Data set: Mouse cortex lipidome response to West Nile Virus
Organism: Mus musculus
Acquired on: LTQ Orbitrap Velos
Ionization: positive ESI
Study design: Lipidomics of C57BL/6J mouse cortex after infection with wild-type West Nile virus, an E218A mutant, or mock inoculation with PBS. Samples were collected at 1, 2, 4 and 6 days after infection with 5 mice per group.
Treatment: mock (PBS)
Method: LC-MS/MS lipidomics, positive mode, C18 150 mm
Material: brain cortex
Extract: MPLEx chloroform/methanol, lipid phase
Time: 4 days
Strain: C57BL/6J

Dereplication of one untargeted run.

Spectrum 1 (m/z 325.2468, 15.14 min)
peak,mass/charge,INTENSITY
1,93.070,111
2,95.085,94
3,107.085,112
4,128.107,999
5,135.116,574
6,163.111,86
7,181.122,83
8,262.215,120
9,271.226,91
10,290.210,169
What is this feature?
Composition C18H33N2O3+; not identified further.
Assigned peaks: 290.210: C18H28NO2+ (loss of H2O + NH3); 271.226: C16H31O3+ (loss of C2H2N2); 262.215: C17H28NO+ (loss of CH5NO2); 181.122: C11H17O2+; 163.111: C11H15O+; 135.116: C10H15+; 128.107: C7H14NO+; 107.085: C8H11+; 95.085: C7H11+; 93.070: C7H9+

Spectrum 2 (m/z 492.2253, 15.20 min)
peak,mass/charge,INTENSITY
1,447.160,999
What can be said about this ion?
No confident match or formula.

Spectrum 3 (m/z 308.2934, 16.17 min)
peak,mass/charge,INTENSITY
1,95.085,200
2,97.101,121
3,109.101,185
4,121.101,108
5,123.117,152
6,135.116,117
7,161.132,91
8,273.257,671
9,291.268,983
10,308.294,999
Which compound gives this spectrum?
Composition C20H38NO+; not identified further.
Assigned peaks: 308.294: precursor; 291.268: C20H35O+ (loss of NH3); 273.257: C20H33+ (loss of H2O + NH3); 161.132: C12H17+; 135.116: C10H15+; 123.117: C9H15+; 121.101: C9H13+; 109.101: C8H13+; 97.101: C7H13+; 95.085: C7H11+

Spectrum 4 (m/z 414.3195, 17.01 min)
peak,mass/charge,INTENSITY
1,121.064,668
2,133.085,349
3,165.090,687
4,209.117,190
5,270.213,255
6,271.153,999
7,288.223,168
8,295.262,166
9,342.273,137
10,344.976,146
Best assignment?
Likely formula C23H40O5 ([M+NH4]+, ion C23H44NO5+).
Assigned peaks: 295.262: C19H35O2+; 271.153: C14H23O5+; 209.117: C12H17O3+; 165.090: C10H13O2+; 121.064: C8H9O+
Candidates for C23H40O5 [M+NH4]+, with the chance of each: CCCCCCC(C)(C)c1ccc(OCCOCCOCCOCCO)cc1 (18%); none of these (82%)

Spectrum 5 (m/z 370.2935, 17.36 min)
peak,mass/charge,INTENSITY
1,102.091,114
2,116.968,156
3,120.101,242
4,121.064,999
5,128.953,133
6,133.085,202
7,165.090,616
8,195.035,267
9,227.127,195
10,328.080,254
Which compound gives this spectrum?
Composition C21H40NO4+; not identified further.
Assigned peaks: 227.127: C12H19O4+; 165.090: C10H13O2+; 121.064: C8H9O+

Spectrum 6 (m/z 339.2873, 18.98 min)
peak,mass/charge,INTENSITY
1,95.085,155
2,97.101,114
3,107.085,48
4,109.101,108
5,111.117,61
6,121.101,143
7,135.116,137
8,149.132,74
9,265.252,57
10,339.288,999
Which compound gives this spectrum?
Composition C21H39O3+; not identified further.
Assigned peaks: 339.288: precursor; 265.252: C18H33O+ (loss of C3H6O2); 149.132: C11H17+; 135.116: C10H15+; 121.101: C9H13+; 111.117: C8H15+; 109.101: C8H13+; 107.085: C8H11+; 97.101: C7H13+; 95.085: C7H11+

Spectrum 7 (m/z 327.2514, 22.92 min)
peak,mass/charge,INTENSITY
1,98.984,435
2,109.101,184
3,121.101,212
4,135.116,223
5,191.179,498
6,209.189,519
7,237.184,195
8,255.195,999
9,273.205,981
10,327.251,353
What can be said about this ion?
Likely formula C19H34O4 ([M+H]+, ion C19H35O4+).
Assigned peaks: 327.251: precursor; 273.205: C15H29O4+ (loss of C4H6); 255.195: C15H27O3+ (loss of C4H8O); 237.184: C15H25O2+ (loss of C4H10O2); 209.189: C14H25O+; 191.179: C14H23+; 135.116: C10H15+; 121.101: C9H13+; 109.101: C8H13+
Candidates for C19H34O4 [M+H]+, with the chance of each: 1,6-dioxacyclohenicosane-7,21-dione, O=C1CCCCCCCCCCCCCC(=O)OCCCCO1 (48%); none of these (52%)

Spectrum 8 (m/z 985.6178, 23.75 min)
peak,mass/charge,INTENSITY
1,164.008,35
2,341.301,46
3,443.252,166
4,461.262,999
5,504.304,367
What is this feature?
Composition C46H96N2NaO14P2+; not identified further. Likely class: Glycerophospholipids.
Assigned peaks: 504.304: C23H48NNaO7P+

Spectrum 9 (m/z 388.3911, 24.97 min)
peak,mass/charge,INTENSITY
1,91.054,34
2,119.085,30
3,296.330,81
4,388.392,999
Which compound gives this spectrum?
N-Benzyldimethylstearyl ammonium, CCCCCCCCCCCCCCCCCC[N+](C)(C)Cc1ccccc1 or a close isomer (C27H50N, [M]+). Likely class: Benzene and substituted derivatives.
Assigned peaks: 388.392: precursor; 296.330: C20H42N+ (loss of C7H8); 119.085: C9H11+; 91.054: C7H7+
Candidates for C27H50N [M]+, with the chance of each: N-Benzyldimethylstearyl ammonium, CCCCCCCCCCCCCCCCCC[N+](C)(C)Cc1ccccc1 (96%); none of these (4%)

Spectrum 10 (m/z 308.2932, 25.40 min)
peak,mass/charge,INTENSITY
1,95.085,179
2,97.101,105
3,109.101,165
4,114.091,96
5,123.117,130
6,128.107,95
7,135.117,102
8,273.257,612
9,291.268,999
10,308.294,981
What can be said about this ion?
Composition C20H38NO+; not identified further.
Assigned peaks: 308.294: precursor; 291.268: C20H35O+ (loss of NH3); 273.257: C20H33+ (loss of H2O + NH3); 135.117: C10H15+; 128.107: C7H14NO+; 123.117: C9H15+; 114.091: C6H12NO+; 109.101: C8H13+; 97.101: C7H13+; 95.085: C7H11+

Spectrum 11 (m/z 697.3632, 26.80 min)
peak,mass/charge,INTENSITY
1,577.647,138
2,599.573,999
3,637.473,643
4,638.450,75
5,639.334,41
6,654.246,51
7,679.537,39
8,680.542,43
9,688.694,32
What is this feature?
Not annotated.

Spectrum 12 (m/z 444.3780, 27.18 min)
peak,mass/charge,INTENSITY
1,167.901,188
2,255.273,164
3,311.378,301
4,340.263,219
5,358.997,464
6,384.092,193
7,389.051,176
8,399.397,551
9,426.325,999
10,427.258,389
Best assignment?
Unassigned.

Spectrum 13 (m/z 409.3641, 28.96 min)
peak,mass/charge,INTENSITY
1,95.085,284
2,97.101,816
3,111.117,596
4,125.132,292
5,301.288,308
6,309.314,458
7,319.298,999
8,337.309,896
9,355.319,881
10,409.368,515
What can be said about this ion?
Composition C26H49O3+; not identified further.
Assigned peaks: 409.368: precursor; 355.319: C22H43O3+ (loss of C4H6); 337.309: C22H41O2+ (loss of C4H8O); 319.298: C22H39O+ (loss of C4H10O2); 309.314: C21H41O+; 125.132: C9H17+; 111.117: C8H15+; 97.101: C7H13+; 95.085: C7H11+

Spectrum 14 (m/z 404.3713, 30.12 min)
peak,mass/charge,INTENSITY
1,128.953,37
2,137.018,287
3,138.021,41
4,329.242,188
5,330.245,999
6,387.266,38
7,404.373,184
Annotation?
No confident match or formula.

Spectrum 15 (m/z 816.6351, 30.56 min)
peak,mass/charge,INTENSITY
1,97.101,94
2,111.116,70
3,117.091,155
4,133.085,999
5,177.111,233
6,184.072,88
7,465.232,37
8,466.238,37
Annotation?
Likely formula C42H86O13 ([M+NH4]+, ion C42H90NO13+).
Assigned peaks: 177.111: C8H17O4+; 133.085: C6H13O3+; 117.091: C6H13O2+; 111.116: C8H15+; 97.101: C7H13+
Candidates for C42H86O13 [M+NH4]+, with the chance of each: CCCCCCCCCCCCCCCCCCOCCOCCOCCOCCOCCOCCOCCOCCOCCOCCOCCOCCO (49%); none of these (51%)

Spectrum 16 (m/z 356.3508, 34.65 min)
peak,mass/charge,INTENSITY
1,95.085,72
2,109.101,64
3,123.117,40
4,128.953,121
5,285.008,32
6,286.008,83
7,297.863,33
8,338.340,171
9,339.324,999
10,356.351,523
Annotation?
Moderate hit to Arachidoyl Ethanolamide, CCCCCCCCCCCCCCCCCCCC(=O)NCCO; C22H45NO2 as [M+H]+. The formula is firmer than the structure. The spectrum does not place double bonds or branches. Class: Organic nitrogen compounds > Organonitrogen compounds.
Assigned peaks: 356.351: precursor; 339.324: C22H43O2+ (loss of NH3); 338.340: C22H44NO+ (loss of H2O); 109.101: C8H13+; 95.085: C7H11+

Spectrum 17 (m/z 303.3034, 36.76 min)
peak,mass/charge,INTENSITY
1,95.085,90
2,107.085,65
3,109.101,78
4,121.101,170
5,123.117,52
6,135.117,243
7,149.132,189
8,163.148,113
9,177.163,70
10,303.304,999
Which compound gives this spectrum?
Composition C22H39+; not identified further.
Assigned peaks: 303.304: precursor; 177.163: C13H21+; 163.148: C12H19+; 149.132: C11H17+; 135.117: C10H15+; 123.117: C9H15+; 121.101: C9H13+; 109.101: C8H13+; 107.085: C8H11+; 95.085: C7H11+
Candidates for C22H38 [M+H]+, with the chance of each: CCC=CCC=CCC=CCC=CCCCCCCCCC (in silico) (11%); none of these (89%)

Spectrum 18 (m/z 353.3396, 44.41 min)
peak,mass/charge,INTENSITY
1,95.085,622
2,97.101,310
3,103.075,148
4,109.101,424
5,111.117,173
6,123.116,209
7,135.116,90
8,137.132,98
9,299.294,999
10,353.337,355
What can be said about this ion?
Ion formula probably C23H45O2+.
Assigned peaks: 353.337: precursor; 299.294: C19H39O2+ (loss of C4H6); 137.132: C10H17+; 135.116: C10H15+; 123.116: C9H15+; 111.117: C8H15+; 109.101: C8H13+; 103.075: C5H11O2+; 97.101: C7H13+; 95.085: C7H11+

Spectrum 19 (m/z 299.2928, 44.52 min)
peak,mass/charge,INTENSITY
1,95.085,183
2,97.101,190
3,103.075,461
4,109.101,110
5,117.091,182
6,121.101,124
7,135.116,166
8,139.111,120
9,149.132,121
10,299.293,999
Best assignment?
Likely formula C19H38O2 ([M+H]+, ion C19H39O2+). Likely class: Fatty Acyls.
Assigned peaks: 299.293: precursor; 149.132: C11H17+; 139.111: C9H15O+; 135.116: C10H15+; 121.101: C9H13+; 117.091: C6H13O2+; 109.101: C8H13+; 103.075: C5H11O2+; 97.101: C7H13+; 95.085: C7H11+
Candidates for C19H38O2 [M+H]+, with the chance of each: Methyl stearate, CCCCCCCCCCCCCCCCCC(=O)OC (47%); FA 19:0, CCCCCCCCCCCCCCCCCCC(=O)O (3%); none of these (50%)

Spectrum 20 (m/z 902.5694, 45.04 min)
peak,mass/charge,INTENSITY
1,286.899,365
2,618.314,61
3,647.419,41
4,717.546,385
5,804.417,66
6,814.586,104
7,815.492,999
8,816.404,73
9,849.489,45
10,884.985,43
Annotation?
Composition C47H85NO13P+; not identified further. Likely class: Glycerophospholipids. Another ion of the same compound would help confirm this.
Assigned peaks: 815.492: C42H74NO12P+•; 717.546: C40H77O10+

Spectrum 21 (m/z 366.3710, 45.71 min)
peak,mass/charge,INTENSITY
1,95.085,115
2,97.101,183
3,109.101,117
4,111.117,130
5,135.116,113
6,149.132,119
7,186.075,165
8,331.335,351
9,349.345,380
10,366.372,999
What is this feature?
Likely formula C24H47NO ([M+H]+, ion C24H48NO+). Likely class: Fatty Acyls.
Assigned peaks: 366.372: precursor; 349.345: C24H45O+ (loss of NH3); 331.335: C24H43+ (loss of H2O + NH3); 149.132: C11H17+; 135.116: C10H15+; 111.117: C8H15+; 109.101: C8H13+; 97.101: C7H13+; 95.085: C7H11+

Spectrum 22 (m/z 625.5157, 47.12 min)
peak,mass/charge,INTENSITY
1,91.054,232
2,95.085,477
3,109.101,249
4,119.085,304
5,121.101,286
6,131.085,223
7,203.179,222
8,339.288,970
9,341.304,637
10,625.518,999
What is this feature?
Ion formula probably C41H69O4+. Likely class: Glycerolipids.
Assigned peaks: 625.518: precursor; 341.304: C21H41O3+; 339.288: C21H39O3+; 203.179: C15H23+; 131.085: C10H11+; 121.101: C9H13+; 119.085: C9H11+; 109.101: C8H13+; 95.085: C7H11+; 91.054: C7H7+

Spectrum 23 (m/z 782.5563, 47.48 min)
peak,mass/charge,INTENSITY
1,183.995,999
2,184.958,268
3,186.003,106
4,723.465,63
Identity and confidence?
No confident match or formula.

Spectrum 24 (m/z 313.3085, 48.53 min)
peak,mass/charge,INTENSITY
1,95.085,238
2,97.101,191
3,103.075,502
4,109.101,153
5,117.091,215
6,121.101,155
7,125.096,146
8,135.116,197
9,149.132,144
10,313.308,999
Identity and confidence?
Composition C20H41O2+; not identified further. Likely class: Fatty Acyls.
Assigned peaks: 313.308: precursor; 149.132: C11H17+; 135.116: C10H15+; 125.096: C8H13O+; 121.101: C9H13+; 117.091: C6H13O2+; 109.101: C8H13+; 103.075: C5H11O2+; 97.101: C7H13+; 95.085: C7H11+

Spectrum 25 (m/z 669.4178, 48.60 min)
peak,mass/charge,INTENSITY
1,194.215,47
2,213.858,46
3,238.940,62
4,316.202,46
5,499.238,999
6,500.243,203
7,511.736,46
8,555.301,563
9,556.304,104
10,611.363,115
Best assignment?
No confident match or formula.

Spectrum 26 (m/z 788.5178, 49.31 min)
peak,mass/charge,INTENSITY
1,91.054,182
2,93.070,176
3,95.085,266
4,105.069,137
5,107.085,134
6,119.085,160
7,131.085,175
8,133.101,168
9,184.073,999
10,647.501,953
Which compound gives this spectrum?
Composition C45H75NO8P+; not identified further. Likely class: Glycerophospholipids.
Assigned peaks: 647.501: C43H67O4+; 184.073: C5H15NO4P+; 133.101: C10H13+; 131.085: C10H11+; 119.085: C9H11+; 107.085: C8H11+; 105.069: C8H9+; 95.085: C7H11+; 93.070: C7H9+; 91.054: C7H7+

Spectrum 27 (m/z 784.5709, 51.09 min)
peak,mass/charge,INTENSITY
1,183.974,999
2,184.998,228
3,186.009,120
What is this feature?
Unknown.

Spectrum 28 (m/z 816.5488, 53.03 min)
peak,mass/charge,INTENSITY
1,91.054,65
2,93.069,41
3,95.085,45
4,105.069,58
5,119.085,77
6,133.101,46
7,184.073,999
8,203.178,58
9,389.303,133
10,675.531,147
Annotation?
Composition C47H79NO8P+; not identified further. Likely class: Glycerophospholipids.
Assigned peaks: 389.303: C25H41O3+; 203.178: C15H23+; 184.073: C5H15NO4P+; 133.101: C10H13+; 119.085: C9H11+; 105.069: C8H9+; 95.085: C7H11+; 93.069: C7H9+; 91.054: C7H7+

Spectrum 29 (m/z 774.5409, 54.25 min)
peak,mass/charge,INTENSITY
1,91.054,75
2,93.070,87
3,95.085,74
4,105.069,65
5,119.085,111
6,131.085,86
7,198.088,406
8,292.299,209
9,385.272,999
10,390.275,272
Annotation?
[M+H]+ of PE O-40:8, C45H76NO7P; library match, given at the level the spectrum supports. (ether phosphatidylethanolamine).
Assigned peaks: 390.275: C20H41NO4P+; 385.272: C25H37O3+; 292.299: C20H38N+; 198.088: C6H17NO4P+; 131.085: C10H11+; 119.085: C9H11+; 105.069: C8H9+; 95.085: C7H11+; 93.070: C7H9+; 91.054: C7H7+

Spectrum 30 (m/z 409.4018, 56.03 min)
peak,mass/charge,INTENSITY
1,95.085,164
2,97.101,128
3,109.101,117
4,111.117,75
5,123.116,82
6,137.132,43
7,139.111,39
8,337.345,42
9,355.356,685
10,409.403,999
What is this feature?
Level 4: C27H52O2 | [M+H]+.
Assigned peaks: 409.403: precursor; 355.356: C23H47O2+ (loss of C4H6); 337.345: C23H45O+ (loss of C4H8O); 139.111: C9H15O+; 137.132: C10H17+; 123.116: C9H15+; 111.117: C8H15+; 109.101: C8H13+; 97.101: C7H13+; 95.085: C7H11+
